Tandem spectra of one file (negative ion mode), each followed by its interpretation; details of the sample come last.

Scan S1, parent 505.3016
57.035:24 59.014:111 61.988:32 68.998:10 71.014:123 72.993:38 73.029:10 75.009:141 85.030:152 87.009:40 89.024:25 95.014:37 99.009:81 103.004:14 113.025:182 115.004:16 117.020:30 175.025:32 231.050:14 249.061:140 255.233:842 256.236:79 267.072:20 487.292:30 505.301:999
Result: Ion C25H45O10-, likely [M-H]- of C25H46O10; structure open. Likely class: Fatty Acyls. Confidence 0.99. Energy setting: 27.5.
Peak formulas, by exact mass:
m/z 505.301 C25H45O10- precursor
m/z 255.233 C16H31O2-
m/z 249.061 C9H13O8-
m/z 113.025 C5H5O3-
m/z 99.009 C4H3O3-
m/z 95.014 C5H3O2-
m/z 87.009 C3H3O3-
m/z 85.030 C4H5O2-
m/z 75.009 C2H3O3-
m/z 72.993 C2HO3-
m/z 71.014 C3H3O2-
m/z 59.014 C2H3O2-
Chance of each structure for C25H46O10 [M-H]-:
CCCCCCCCCCCCCCCC(=O)OCC(O)COC1OC(C(=O)O)C(O)C(O)C1O (in silico) 0.09
CCCCCCCCCCCCCCCC(=O)OCC(CO)OC1OC(C(=O)O)C(O)C(O)C1O (in silico) 0.05
other 0.86

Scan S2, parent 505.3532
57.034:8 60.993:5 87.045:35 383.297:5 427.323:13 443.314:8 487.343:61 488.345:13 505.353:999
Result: Composition C30H49O6-; not identified further. Confidence 0.99. Energy setting: 27.5.
Peak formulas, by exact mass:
m/z 505.353 C30H49O6- precursor
m/z 487.343 C30H47O5- (loss of H2O)
m/z 427.323 C28H43O3- (loss of C2H6O3)
m/z 383.297 C26H39O2-
m/z 87.045 C4H7O2-
m/z 60.993 CHO3-
m/z 57.034 C3H5O-

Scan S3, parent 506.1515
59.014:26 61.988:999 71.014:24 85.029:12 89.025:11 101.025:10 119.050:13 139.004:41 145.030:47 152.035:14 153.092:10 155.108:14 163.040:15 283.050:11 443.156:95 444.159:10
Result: Precursor ion composition C20H28NO14-; no structure assigned. Energy setting: 27.5.
Peak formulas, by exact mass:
m/z 145.030 C9H5O2-

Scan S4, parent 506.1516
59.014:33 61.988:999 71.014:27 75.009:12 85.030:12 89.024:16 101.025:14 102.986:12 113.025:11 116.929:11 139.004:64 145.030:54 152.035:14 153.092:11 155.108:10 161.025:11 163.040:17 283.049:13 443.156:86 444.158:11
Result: Precursor ion composition C20H28NO14-; no structure assigned. Energy setting: 27.5.
Peak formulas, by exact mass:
m/z 145.030 C9H5O2-

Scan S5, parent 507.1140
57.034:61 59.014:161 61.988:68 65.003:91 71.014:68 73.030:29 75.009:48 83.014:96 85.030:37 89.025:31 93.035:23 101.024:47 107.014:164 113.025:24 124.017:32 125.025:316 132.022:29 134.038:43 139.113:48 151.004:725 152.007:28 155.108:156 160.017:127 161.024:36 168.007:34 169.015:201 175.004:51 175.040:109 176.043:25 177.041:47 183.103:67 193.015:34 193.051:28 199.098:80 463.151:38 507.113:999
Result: Ion C23H23O13-, likely [M-H]- of C23H24O13; structure open. Confidence 0.98. Energy setting: 27.5.
Peak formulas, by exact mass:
m/z 507.113 C23H23O13- precursor
m/z 199.098 C10H15O4-
m/z 193.015 C9H5O5-
m/z 183.103 C10H15O3-
m/z 177.041 C6H9O6-
m/z 175.040 C10H7O3-
m/z 169.015 C7H5O5-
m/z 161.024 C9H5O3-
m/z 155.108 C9H15O2-
m/z 139.113 C9H15O-
m/z 125.025 C6H5O3-
m/z 101.024 C4H5O3-
m/z 89.025 C3H5O3-
m/z 85.030 C4H5O2-
m/z 83.014 C4H3O2-
m/z 75.009 C2H3O3-
m/z 71.014 C3H3O2-
m/z 65.003 C4HO-
m/z 59.014 C2H3O2-
m/z 57.034 C3H5O-

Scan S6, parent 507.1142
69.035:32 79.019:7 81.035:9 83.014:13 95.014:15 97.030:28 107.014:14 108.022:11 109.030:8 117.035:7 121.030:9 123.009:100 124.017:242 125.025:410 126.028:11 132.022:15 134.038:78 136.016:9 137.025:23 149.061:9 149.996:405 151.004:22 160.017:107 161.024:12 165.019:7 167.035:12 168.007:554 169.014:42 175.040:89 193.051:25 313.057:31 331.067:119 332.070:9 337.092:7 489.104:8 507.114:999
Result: Ion C23H23O13-, likely [M-H]- of C23H24O13; structure open. Confidence 0.99. Energy setting: 27.5.
Peak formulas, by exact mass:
m/z 507.114 C23H23O13- precursor
m/z 331.067 C13H15O10-
m/z 313.057 C13H13O9-
m/z 193.051 C10H9O4-
m/z 175.040 C10H7O3-
m/z 169.014 C7H5O5-
m/z 168.007 C7H4O5-•
m/z 137.025 C7H5O3-
m/z 134.038 C8H6O2-•
m/z 125.025 C6H5O3-
m/z 124.017 C6H4O3-•
m/z 97.030 C5H5O2-
m/z 69.035 C4H5O-

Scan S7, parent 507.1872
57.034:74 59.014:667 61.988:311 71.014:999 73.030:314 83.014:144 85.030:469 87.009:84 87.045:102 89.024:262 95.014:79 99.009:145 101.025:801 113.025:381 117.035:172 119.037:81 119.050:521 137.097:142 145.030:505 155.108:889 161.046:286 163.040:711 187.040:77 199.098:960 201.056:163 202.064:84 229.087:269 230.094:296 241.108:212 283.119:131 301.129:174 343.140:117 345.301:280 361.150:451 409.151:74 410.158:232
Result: Best ion formula, uncertain: C25H31O11-. Confidence 0.83. Energy setting: 27.5.
Peak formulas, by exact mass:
m/z 410.158 C20H26O9-•
m/z 409.151 C20H25O9- (loss of C5H6O2)
m/z 361.150 C16H25O9-
m/z 343.140 C16H23O8-
m/z 301.129 C14H21O7-
m/z 283.119 C14H19O6-
m/z 241.108 C12H17O5-
m/z 230.094 C14H14O3-•
m/z 229.087 C14H13O3-
m/z 201.056 C12H9O3-
m/z 199.098 C10H15O4-
m/z 187.040 C11H7O3-
m/z 163.040 C9H7O3-
m/z 161.046 C6H9O5-
m/z 155.108 C9H15O2-
m/z 145.030 C9H5O2-
m/z 137.097 C9H13O-
m/z 119.050 C8H7O-
m/z 117.035 C8H5O-
m/z 113.025 C5H5O3-
m/z 101.025 C4H5O3-
m/z 99.009 C4H3O3-
m/z 95.014 C5H3O2-
m/z 89.024 C3H5O3-
m/z 87.045 C4H7O2-
m/z 87.009 C3H3O3-
m/z 85.030 C4H5O2-
m/z 83.014 C4H3O2-
m/z 73.030 C3H5O2-
m/z 71.014 C3H3O2-
m/z 59.014 C2H3O2-
m/z 57.034 C3H5O-

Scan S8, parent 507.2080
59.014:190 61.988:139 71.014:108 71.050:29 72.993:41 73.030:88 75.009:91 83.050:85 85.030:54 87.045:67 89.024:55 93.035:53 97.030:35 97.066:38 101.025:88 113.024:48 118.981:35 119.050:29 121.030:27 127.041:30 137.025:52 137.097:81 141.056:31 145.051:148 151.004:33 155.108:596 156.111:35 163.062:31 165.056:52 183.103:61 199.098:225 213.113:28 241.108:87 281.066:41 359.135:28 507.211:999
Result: Best ion formula, uncertain: C22H35O13-. Confidence 0.81. Energy setting: 27.5.
Peak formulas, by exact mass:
m/z 507.211 C22H35O13- precursor
m/z 359.135 C16H23O9-
m/z 241.108 C12H17O5-
m/z 213.113 C11H17O4-
m/z 199.098 C10H15O4-
m/z 183.103 C10H15O3-
m/z 165.056 C9H9O3-
m/z 163.062 C6H11O5-
m/z 155.108 C9H15O2-
m/z 145.051 C6H9O4-
m/z 141.056 C7H9O3-
m/z 137.097 C9H13O-
m/z 137.025 C7H5O3-
m/z 127.041 C6H7O3-
m/z 121.030 C7H5O2-
m/z 119.050 C8H7O-
m/z 113.024 C5H5O3-
m/z 101.025 C4H5O3-
m/z 97.066 C6H9O-
m/z 97.030 C5H5O2-
m/z 93.035 C6H5O-
m/z 89.024 C3H5O3-
m/z 87.045 C4H7O2-
m/z 85.030 C4H5O2-
m/z 83.050 C5H7O-
m/z 75.009 C2H3O3-
m/z 73.030 C3H5O2-
m/z 72.993 C2HO3-
m/z 71.050 C4H7O-
m/z 71.014 C3H3O2-
m/z 59.014 C2H3O2-

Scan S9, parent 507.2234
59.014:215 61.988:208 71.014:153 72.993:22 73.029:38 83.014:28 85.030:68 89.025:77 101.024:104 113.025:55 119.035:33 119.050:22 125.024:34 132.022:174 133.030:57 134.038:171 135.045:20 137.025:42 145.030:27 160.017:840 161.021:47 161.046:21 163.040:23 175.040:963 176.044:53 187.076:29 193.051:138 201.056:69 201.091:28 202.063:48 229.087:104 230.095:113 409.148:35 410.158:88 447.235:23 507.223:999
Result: Composition C26H35O10-; not identified further. Confidence 1.00. Energy setting: 27.5.
Peak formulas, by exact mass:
m/z 507.223 C26H35O10- precursor
m/z 230.095 C14H14O3-•
m/z 229.087 C14H13O3-
m/z 201.056 C12H9O3-
m/z 193.051 C10H9O4-
m/z 175.040 C10H7O3-
m/z 137.025 C7H5O3-
m/z 134.038 C8H6O2-•
m/z 133.030 C8H5O2-
m/z 113.025 C5H5O3-
m/z 101.024 C4H5O3-
m/z 89.025 C3H5O3-
m/z 85.030 C4H5O2-
m/z 71.014 C3H3O2-
m/z 59.014 C2H3O2-

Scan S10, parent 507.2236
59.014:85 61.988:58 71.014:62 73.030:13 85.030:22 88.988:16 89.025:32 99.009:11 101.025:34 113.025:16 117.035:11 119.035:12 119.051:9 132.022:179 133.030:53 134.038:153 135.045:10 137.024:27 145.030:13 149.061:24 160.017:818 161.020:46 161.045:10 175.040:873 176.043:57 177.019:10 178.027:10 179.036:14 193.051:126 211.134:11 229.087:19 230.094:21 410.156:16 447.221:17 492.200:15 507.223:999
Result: Ion C26H35O10-, likely [M-H]- of C26H36O10; structure open. Likely class: Cinnamic acids and derivatives. Confidence 0.99. Energy setting: 27.5.
Peak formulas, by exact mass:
m/z 507.223 C26H35O10- precursor
m/z 193.051 C10H9O4-
m/z 175.040 C10H7O3-
m/z 134.038 C8H6O2-•
m/z 133.030 C8H5O2-
m/z 71.014 C3H3O2-
m/z 59.014 C2H3O2-

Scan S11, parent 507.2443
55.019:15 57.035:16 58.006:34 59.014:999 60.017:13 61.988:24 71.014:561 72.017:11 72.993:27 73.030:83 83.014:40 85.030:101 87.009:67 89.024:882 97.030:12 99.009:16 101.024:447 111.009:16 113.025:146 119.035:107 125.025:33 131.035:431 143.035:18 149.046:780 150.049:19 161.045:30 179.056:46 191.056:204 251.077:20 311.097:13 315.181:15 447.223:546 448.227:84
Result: Ion C23H39O12-, likely [M+CH3COO]- of C21H36O10; structure open. Likely class: Prenol lipids. Confidence 0.95. Energy setting: 27.5.
Peak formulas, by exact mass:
m/z 447.223 C21H35O10- (loss of C2H4O2)
m/z 191.056 C7H11O6-
m/z 179.056 C6H11O6-
m/z 149.046 C5H9O5-
m/z 131.035 C5H7O4-
m/z 119.035 C4H7O4-
m/z 113.025 C5H5O3-
m/z 101.024 C4H5O3-
m/z 89.024 C3H5O3-
m/z 87.009 C3H3O3-
m/z 85.030 C4H5O2-
m/z 83.014 C4H3O2-
m/z 73.030 C3H5O2-
m/z 71.014 C3H3O2-
m/z 59.014 C2H3O2-

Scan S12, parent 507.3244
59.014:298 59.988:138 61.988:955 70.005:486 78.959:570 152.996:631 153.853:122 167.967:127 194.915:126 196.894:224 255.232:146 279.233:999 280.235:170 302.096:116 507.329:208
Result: Not annotated. Energy setting: 27.5.

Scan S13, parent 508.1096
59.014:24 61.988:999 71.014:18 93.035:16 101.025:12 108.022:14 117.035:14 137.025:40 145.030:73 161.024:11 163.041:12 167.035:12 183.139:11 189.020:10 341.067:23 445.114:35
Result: The ion is best explained as C22H22NO13-. Energy setting: 27.5.
Peak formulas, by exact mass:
m/z 145.030 C9H5O2-
m/z 137.025 C7H5O3-

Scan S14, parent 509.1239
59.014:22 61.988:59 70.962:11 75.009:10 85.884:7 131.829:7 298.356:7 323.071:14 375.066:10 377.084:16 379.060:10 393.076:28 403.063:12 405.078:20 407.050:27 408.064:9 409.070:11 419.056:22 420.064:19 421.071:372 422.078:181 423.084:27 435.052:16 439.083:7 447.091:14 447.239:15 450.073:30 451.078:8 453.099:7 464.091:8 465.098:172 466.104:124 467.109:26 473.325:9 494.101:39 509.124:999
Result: Composition C30H21O8-; not identified further. Confidence 0.97. Energy setting: 27.5.
Peak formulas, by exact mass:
m/z 509.124 C30H21O8- precursor
m/z 494.101 C29H18O8-•
m/z 466.104 C28H18O7-•
m/z 465.098 C28H17O7- (loss of C2H4O)
m/z 393.076 C25H13O5-
m/z 59.014 C2H3O2-

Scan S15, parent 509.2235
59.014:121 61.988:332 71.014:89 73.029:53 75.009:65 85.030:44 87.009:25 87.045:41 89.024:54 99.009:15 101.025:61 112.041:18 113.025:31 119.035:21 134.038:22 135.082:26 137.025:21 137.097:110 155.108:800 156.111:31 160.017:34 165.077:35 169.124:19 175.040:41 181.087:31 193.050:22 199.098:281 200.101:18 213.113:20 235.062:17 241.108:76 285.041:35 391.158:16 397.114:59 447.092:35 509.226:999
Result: Composition C22H37O13-; not identified further. Confidence 0.98. Energy setting: 27.5.
Peak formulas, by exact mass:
m/z 509.226 C22H37O13- precursor
m/z 241.108 C12H17O5-
m/z 199.098 C10H15O4-
m/z 175.040 C10H7O3-
m/z 165.077 C6H13O5-
m/z 155.108 C9H15O2-
m/z 137.097 C9H13O-
m/z 101.025 C4H5O3-
m/z 89.024 C3H5O3-
m/z 87.045 C4H7O2-
m/z 85.030 C4H5O2-
m/z 75.009 C2H3O3-
m/z 73.029 C3H5O2-
m/z 71.014 C3H3O2-
m/z 59.014 C2H3O2-

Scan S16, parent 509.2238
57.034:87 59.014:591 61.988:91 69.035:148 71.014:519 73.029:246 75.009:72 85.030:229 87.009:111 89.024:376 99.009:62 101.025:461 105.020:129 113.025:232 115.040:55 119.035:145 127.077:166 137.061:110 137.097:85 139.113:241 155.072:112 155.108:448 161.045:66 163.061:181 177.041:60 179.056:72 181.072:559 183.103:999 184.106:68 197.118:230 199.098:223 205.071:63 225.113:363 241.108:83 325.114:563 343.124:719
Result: Composition C22H37O13-; not identified further. Confidence 1.00. Energy setting: 27.5.
Peak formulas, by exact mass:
m/z 343.124 C12H23O11-
m/z 325.114 C12H21O10-
m/z 241.108 C12H17O5-
m/z 225.113 C12H17O4-
m/z 205.071 C8H13O6-
m/z 199.098 C10H15O4-
m/z 197.118 C11H17O3-
m/z 183.103 C10H15O3-
m/z 181.072 C6H13O6-
m/z 179.056 C6H11O6-
m/z 177.041 C6H9O6-
m/z 163.061 C6H11O5-
m/z 161.045 C6H9O5-
m/z 155.108 C9H15O2-
m/z 155.072 C8H11O3-
m/z 139.113 C9H15O-
m/z 137.097 C9H13O-
m/z 137.061 C8H9O2-
m/z 127.077 C7H11O2-
m/z 119.035 C4H7O4-
m/z 115.040 C5H7O3-
m/z 113.025 C5H5O3-
m/z 105.020 C3H5O4-
m/z 101.025 C4H5O3-
m/z 99.009 C4H3O3-
m/z 89.024 C3H5O3-
m/z 87.009 C3H3O3-
m/z 85.030 C4H5O2-
m/z 75.009 C2H3O3-
m/z 73.029 C3H5O2-
m/z 71.014 C3H3O2-
m/z 69.035 C4H5O-
m/z 59.014 C2H3O2-
m/z 57.034 C3H5O-

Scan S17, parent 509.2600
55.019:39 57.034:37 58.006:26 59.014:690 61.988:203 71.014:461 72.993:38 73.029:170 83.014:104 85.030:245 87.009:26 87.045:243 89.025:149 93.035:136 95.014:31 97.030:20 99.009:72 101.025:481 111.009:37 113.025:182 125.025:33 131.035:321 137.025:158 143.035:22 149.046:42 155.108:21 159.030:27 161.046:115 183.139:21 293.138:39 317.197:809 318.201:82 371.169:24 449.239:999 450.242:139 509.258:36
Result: Composition C23H41O12-; not identified further. Confidence 1.00. Energy setting: 27.5.
Peak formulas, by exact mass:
m/z 509.258 C23H41O12- precursor
m/z 449.239 C21H37O10- (loss of C2H4O2)
m/z 317.197 C16H29O6-
m/z 161.046 C6H9O5-
m/z 149.046 C5H9O5-
m/z 137.025 C7H5O3-
m/z 131.035 C5H7O4-
m/z 113.025 C5H5O3-
m/z 101.025 C4H5O3-
m/z 99.009 C4H3O3-
m/z 93.035 C6H5O-
m/z 89.025 C3H5O3-
m/z 87.045 C4H7O2-
m/z 85.030 C4H5O2-
m/z 83.014 C4H3O2-
m/z 73.029 C3H5O2-
m/z 71.014 C3H3O2-
m/z 59.014 C2H3O2-

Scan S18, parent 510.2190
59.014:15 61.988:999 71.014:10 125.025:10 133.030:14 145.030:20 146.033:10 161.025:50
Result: Formula only (level 4): ion C21H36NO13-; adduct uncertain. Energy setting: 27.5.
Peak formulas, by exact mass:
m/z 161.025 C9H5O3-
